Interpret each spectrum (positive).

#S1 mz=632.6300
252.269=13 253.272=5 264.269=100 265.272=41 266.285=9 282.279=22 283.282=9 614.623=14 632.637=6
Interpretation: Fragments: 614.623 C42H80NO+, 282.279 C18H36NO+, 264.269 C18H34N+. ceramide; Cer 18:1;O2/24:0; C42H83NO3; [M+H-H2O]+. It comes off at 24.4 min.

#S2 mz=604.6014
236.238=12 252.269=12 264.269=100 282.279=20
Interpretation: Assigned ions: 282.279 C18H36NO+, 264.269 C18H34N+, 252.269 C17H34N+, 236.238 C16H30N+. Level 3: Cer 18:1;O2/22:0 | C40H79NO3 | [M+H-H2O]+. It comes off at 24.4 min.

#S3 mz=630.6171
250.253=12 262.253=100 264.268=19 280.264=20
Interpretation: Peaks explained: 280.264 C18H34NO+, 264.268 C18H34N+, 262.253 C18H32N+, 250.253 C17H32N+. Composition C42H80NO2+; not identified further. Likely class: Fatty Acyls. (p = 1.00). It comes off at 24.6 min.

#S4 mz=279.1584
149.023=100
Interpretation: Ion C16H23O4+, likely [M+H]+ of C16H22O4; structure open. (p = 0.95). It comes off at 24.7 min.
Chance of each structure for C16H22O4 [M+H]+: 29% Dibutyl phthalate, CCCCOC(=O)c1ccccc1C(=O)OCCCC; 7% Octyl hydrogen phthalate, CCCCCCCCOC(=O)c1ccccc1C(=O)O; 7% Diisobutyl phthalate, CC(C)COC(=O)c1ccccc1C(=O)OCC(C)C; 57% other

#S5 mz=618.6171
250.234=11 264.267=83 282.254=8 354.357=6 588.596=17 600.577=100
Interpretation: Cer 18:1;O2/23:0, C41H81NO3, [M+H-H2O]+; ceramide by its class-specific fragments. It comes off at 24.9 min.

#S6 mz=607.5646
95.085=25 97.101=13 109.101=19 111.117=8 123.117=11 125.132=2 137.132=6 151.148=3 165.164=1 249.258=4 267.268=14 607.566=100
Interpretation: Main product ions: 267.268 C18H35O+, 109.101 C8H13+, 97.101 C7H13+, 95.085 C7H11+. Composition C39H75O4+; not identified further. Likely class: Glycerolipids. (p = 1.00). It comes off at 24.9 min.

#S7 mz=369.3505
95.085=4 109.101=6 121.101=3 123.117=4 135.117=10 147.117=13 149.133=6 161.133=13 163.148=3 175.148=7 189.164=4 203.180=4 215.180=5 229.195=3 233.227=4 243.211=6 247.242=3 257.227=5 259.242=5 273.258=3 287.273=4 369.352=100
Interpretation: Peaks explained: 175.148 C13H19+, 161.133 C12H17+, 147.117 C11H15+, 135.117 C10H15+. Composition C27H45+; not identified further. Likely class: Steroids and steroid derivatives. (p = 1.00). It comes off at 25.1 min.

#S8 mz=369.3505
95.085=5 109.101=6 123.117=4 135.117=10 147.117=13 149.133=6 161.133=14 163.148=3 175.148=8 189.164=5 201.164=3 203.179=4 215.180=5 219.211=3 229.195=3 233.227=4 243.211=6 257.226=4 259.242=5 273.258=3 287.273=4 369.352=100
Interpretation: Fragments: 161.133 C12H17+, 147.117 C11H15+. Composition C27H45+; not identified further. (p = 1.00). It comes off at 25.3 min.

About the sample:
Mass spectrometer: LTQ Velos ETD
Run type: pooled QC
Method: LC-MS/MS lipidomics, positive mode
Dataset: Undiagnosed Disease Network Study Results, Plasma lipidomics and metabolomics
